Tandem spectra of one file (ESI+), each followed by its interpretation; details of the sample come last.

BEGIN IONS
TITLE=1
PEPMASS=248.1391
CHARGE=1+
55.019 60 C3H3O+
55.055 53 C4H7+
56.050 45 C3H6N+
69.071 96 C5H9+
70.066 88 C4H8N+
72.081 63 C4H10N+
81.071 66 C6H9+
84.081 295 C5H10N+
86.097 91 C5H12N+
87.100 53
91.055 70 C7H7+
95.086 66 C7H11+
101.060 64 C5H9O2+
105.070 134 C8H9+
107.085 50 C8H11+
116.071 52 C5H10NO2+
119.086 76 C9H11+
120.081 72 C8H10N+
124.087 80 C6H10N3+
131.085 149 C10H11+
133.101 163 C10H13+
135.080 66 C9H11O+
143.086 59 C11H11+
145.101 143 C11H13+
147.117 86 C11H15+
148.112 68 C10H14N+
159.116 64 C12H15+ loss of CH3N3O2
186.135 56
192.102 58 C11H14NO2+ loss of C2H4N2
198.867 63
205.077 50
212.117 135
230.129 771 C13H16N3O+ loss of H2O
231.099 92
231.134 94
248.139 999 precursor
END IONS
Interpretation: Tentative composition C13H18N3O2+. Confidence 0.53. RT 165 s.

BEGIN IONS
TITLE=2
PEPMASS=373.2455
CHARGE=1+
66.079 33
70.066 151 C4H8N+
72.082 136 C4H10N+
82.065 38
84.045 34
84.081 331 C5H10N+
86.097 999 C5H12N+
86.965 34
96.045 56 C5H6NO+
110.071 62 C5H8N3+
116.071 130 C5H10NO2+
128.071 114 C6H10NO2+
129.102 50 C6H13N2O+
130.065 42 C9H8N+
130.086 136 C6H12NO2+
131.118 40 C6H15N2O+
132.102 50 C6H14NO2+
134.096 75 C9H12N+
142.086 144 C7H12NO2+
143.118 101 C7H15N2O+
148.075 50 C9H10NO+
156.077 87 C6H10N3O2+
157.133 477 C8H17N2O+
185.128 199 C9H17N2O2+
189.123 121 C8H17N2O3+
199.144 39
215.139 92 C10H19N2O3+
242.150 97 C11H20N3O3+
243.134 102 C11H19N2O4+
END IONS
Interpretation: C17H33N4O5+; most likely C17H32N4O5 as [M+H]+. No structure assigned. Likely class: Polypeptides. Confidence 0.94. RT 167 s.

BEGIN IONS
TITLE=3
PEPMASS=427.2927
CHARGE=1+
50.948 51
70.066 999 C4H8N+
72.081 374 C4H10N+
81.017 56
84.045 69 C4H6NO+
84.081 640 C5H10N+
86.097 361 C5H12N+
110.071 85 C5H8N3+
116.071 229 C5H10NO2+
129.102 101 C6H13N2O+
130.086 119 C6H12NO2+
133.031 56
136.076 80 C8H10NO+
140.071 54 C7H10NO2+
162.177 58
177.993 64
185.166 117 C10H21N2O+
186.051 59 C6H8N3O4+
215.139 905 C10H19N2O3+
220.019 60
225.101 115
264.204 60
END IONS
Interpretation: C21H39N4O5+; most likely C21H38N4O5 as [M+H]+. No structure assigned. Likely class: Polypeptides. Confidence 0.92. RT 168 s.
Possible structures for C21H38N4O5 [M+H]+ (probability): CC(C)CC(NC(=O)C(N)C(C)C)C(=O)N1CCCC1C(=O)NC(C(=O)O)C(C)C: 0.15; CCC(C)C(NC(=O)C(N)C(C)C)C(=O)N1CCCC1C(=O)NC(C(=O)O)C(C)C (in silico): 0.07; something else: 0.78

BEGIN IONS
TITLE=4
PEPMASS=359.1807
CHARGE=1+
70.066 360 C4H8N+
72.081 79 C4H10N+
82.065 60 C5H8N+
83.050 69 C5H7O+
84.081 437 C5H10N+
86.097 441 C5H12N+
107.049 87 C7H7O+
116.071 149 C5H10NO2+
120.081 89 C8H10N+
121.008 63
128.071 98 C6H10NO2+
129.103 67 C6H13N2O+
130.087 114 C6H12NO2+
136.076 119 C8H10NO+
138.055 76 C7H8NO2+
138.091 75 C8H12NO+
142.050 69 C6H8NO3+
147.871 62
148.075 179 C9H10NO+
154.086 305 C8H12NO2+
156.065 115 C7H10NO3+
170.060 244 C11H8NO+
182.081 999 C9H12NO3+
184.061 100 C8H10NO4+
200.091 506 C9H14NO4+
212.128 85 C11H18NO3+
213.055 81 C13H9O3+
227.103 104 C10H15N2O4+
228.085 76
235.933 76
295.165 135 C15H23N2O4+ loss of CH2O2 + H2O
313.176 440 C15H25N2O5+ loss of CH2O2
314.183 79
341.170 496 C16H25N2O6+ loss of H2O
354.026 69
359.182 631 precursor
END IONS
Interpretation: C16H27N2O7+; most likely C16H26N2O7 as [M+H]+. No structure assigned. Likely class: Carboxylic acids and derivatives. Confidence 0.95. RT 173 s.

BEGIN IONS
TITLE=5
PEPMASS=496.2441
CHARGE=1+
56.917 23
58.066 29 C3H8N+
70.066 125 C4H8N+
72.081 108 C4H10N+
84.045 35 C4H6NO+
84.081 163 C5H10N+
86.097 108 C5H12N+
93.071 38 C7H9+
110.072 38 C5H8N3+
112.112 58 C7H14N+
116.071 63 C5H10NO2+
120.081 57 C8H10N+
136.075 64 C8H10NO+
139.087 27 C7H11N2O+
147.044 73 C9H7O2+
149.060 155 C9H9O2+
156.076 32 C6H10N3O2+
175.039 169 C10H7O3+
185.122 38
190.107 41
191.034 41 C10H7O4+
206.118 42 C12H16NO2+
232.096 62 C13H14NO3+
281.081 33 C17H13O4+
283.097 42 C17H15O4+
305.232 32
325.108 150 C19H17O5+
350.104 51 C20H16NO5+
351.085 113 C18H13N3O5+•
408.143 419 C23H22NO6+ loss of C4H12N2
409.145 68
478.230 40
479.218 55 C27H31N2O6+ loss of NH3
496.243 999 precursor
END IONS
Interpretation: C27H34N3O6+; most likely C27H33N3O6 as [M+H]+. No structure assigned. Confidence 0.90. RT 177 s.
Possible structures for C27H33N3O6 [M+H]+ (probability): COc1c2ccc(c1OC)Oc1cc(ccc1O)C=CC(=O)NCCCNCCCCNC(=O)C=C2: 0.09; COc1ccc2cc1Oc1cc(cc(OC)c1O)C=CC(=O)NCCCCNCCCNC(=O)C=C2: 0.06; COc1cc2ccc1Oc1cc(cc(OC)c1O)C=CC(=O)NCCCCNCCCNC(=O)C=C2 (in silico): 0.04; COc1cc2ccc1Oc1cc(cc(OC)c1O)C=CC(=O)NCCCNCCCCNC(=O)C=C2 (in silico): 0.03; something else: 0.78

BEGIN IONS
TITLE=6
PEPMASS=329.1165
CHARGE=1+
70.066 26
72.081 108 C4H10N+
84.081 47 C5H10N+
86.097 26
115.021 34
124.076 34
126.055 64 C6H8NO2+
138.055 24
156.048 52 C7H10NOS+
158.063 20
166.032 23
184.043 999 C8H10NO2S+
185.046 42
212.037 23
265.101 27
283.111 126 C13H19N2O3S+ loss of CH2O2
311.104 35
329.116 470 precursor
END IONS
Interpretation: Tentative composition C14H21N2O5S+. Confidence 0.62. RT 183 s.

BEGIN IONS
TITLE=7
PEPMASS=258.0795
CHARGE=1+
55.055 39
61.011 87 C2H5S+
70.066 30
70.917 29
71.074 24
72.081 38
83.086 79 C6H11+
84.081 185 C5H10N+
86.097 136 C5H12N+
98.060 39
105.037 37
113.939 31
116.071 55 C5H10NO2+
122.060 274 C7H8NO+
126.092 91 C7H12NO+
133.032 517 C5H9O2S+
140.069 33
142.050 66 C6H8NO3+
164.070 183 C9H10NO2+ loss of C2H6O2S
168.065 65 C8H10NO3+ loss of C3H6OS
170.064 124 C8H12NOS+ loss of C3H4O3
187.892 34
212.073 72
216.069 999 C9H14NO3S+ loss of C2H2O
217.071 36
258.078 279 precursor
END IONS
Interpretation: C11H16NO4S+ fits the precursor and fragments; [M+H]+ of C11H15NO4S. Structure not assigned. RT 186 s.

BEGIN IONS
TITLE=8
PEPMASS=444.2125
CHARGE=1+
55.896 41
70.066 362 C4H8N+
72.081 124 C4H10N+
84.070 51
84.081 308 C5H10N+
85.084 56
86.097 359 C5H12N+
88.040 75 C3H6NO2+
98.097 47 C6H12N+
108.045 105 C6H6NO+
110.072 73 C5H8N3+
116.071 157 C5H10NO2+
120.081 121 C8H10N+
122.060 77 C7H8NO+
126.055 245 C6H8NO2+
130.086 58 C6H12NO2+
132.081 100 C9H10N+
138.055 173 C7H8NO2+
144.102 300 C7H14NO2+
166.050 447 C8H8NO3+
166.062 83
168.067 58 C8H10NO3+
171.896 51
188.143 104 C13H18N+
234.147 82
251.139 906 C13H19N2O3+
284.124 56 C12H18N3O5+
297.144 372 C14H21N2O5+
319.166 172 C17H23N2O4+
347.832 56
400.184 67
444.212 999 precursor
END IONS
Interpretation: C23H30N3O6+; most likely C23H29N3O6 as [M+H]+. No structure assigned. Likely class: Carboxylic acids and derivatives. Confidence 0.91. RT 187 s.

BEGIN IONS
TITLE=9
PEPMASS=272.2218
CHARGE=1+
56.050 16
70.066 79 C4H8N+
79.055 20 C6H7+
81.070 25 C6H9+
84.045 32 C4H6NO+
84.081 81 C5H10N+
86.097 39 C5H12N+
107.049 21 C7H7O+
109.065 24 C7H9O+
112.076 139 C6H10NO+
114.091 40 C6H12NO+
118.104 17
121.064 23 C8H9O+
130.065 42
140.071 35 C7H10NO2+
144.081 48
145.101 24 C11H13+
168.081 63
173.069 21
188.070 42
196.113 40
200.143 40
210.128 39
222.186 32 C14H24NO+ loss of CH6O2
225.160 26
246.071 24
249.043 38
254.211 471 C15H28NO2+ loss of H2O
255.215 45
256.133 140
267.054 33
272.222 999 precursor
END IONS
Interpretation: Ion formula C15H30NO3+; adduct and structure open. Confidence 0.98. RT 195 s.

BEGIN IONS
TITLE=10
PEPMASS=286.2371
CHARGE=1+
55.055 27 C4H7+
69.071 18
70.066 62 C4H8N+
81.070 26 C6H9+
81.934 15
84.081 53 C5H10N+
86.097 21 C5H12N+
93.071 22 C7H9+
116.071 21
130.065 54
140.071 21 C7H10NO2+
188.069 21
241.096 28
248.156 16
250.216 61
263.022 46
268.104 20
268.227 520 C16H30NO2+ loss of H2O
269.230 46
281.034 21
286.237 999 precursor
END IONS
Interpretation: C16H32NO3+; most likely C16H31NO3 as [M+H]+. No structure assigned. Confidence 0.92. RT 204 s.
Possible structures for C16H31NO3 [M+H]+ (probability): CC1NC(CCCCCCCCCC(=O)O)CCC1O (in silico): 0.14; something else: 0.86

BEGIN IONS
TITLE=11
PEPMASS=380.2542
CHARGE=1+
70.066 72 C4H8N+
72.081 168 C4H10N+
84.081 155 C5H10N+
86.097 133 C5H12N+
99.009 54
108.081 72 C7H10N+
116.071 88 C5H10NO2+
175.139 60
178.122 164 C11H16NO+
187.144 146 C9H19N2O2+
190.173 57
221.165 999 C13H21N2O+
222.168 61
249.160 137 C14H21N2O2+
331.322 53
332.025 57
380.251 164 precursor
END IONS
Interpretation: Ion formula C20H34N3O4+; adduct and structure open. Likely class: Carboxylic acids and derivatives. Confidence 0.96. RT 214 s.

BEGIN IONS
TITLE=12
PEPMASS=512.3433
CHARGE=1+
55.912 53
70.066 646 C4H8N+
72.081 92 C4H10N+
83.010 64
83.885 68
84.081 105 C5H10N+
86.097 485 C5H12N+
94.032 74
140.067 101
143.117 165 C7H15N2O+
171.113 121 C8H15N2O2+
203.165 74 C11H23O3+
229.155 999 C11H21N2O3+
342.241 76
351.131 85
417.849 70
END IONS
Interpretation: C25H46N5O6+; most likely C25H45N5O6 as [M+H]+. No structure assigned. Confidence 0.96. RT 218 s.

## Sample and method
Organism or sample type: Rattus norvegicus
Mass spectrometer: Q Exactive
Method: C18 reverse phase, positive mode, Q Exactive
Strain: Sprague Dawley
Latitude and longitude as deposited: 42.06 N, 87.67 W
Extract: methanol-water methanol-water (1:1)
Material: feces
Time: time point 1
Treatment: control diet
Project: ONR Primary - Stool and Plasma
Keywords: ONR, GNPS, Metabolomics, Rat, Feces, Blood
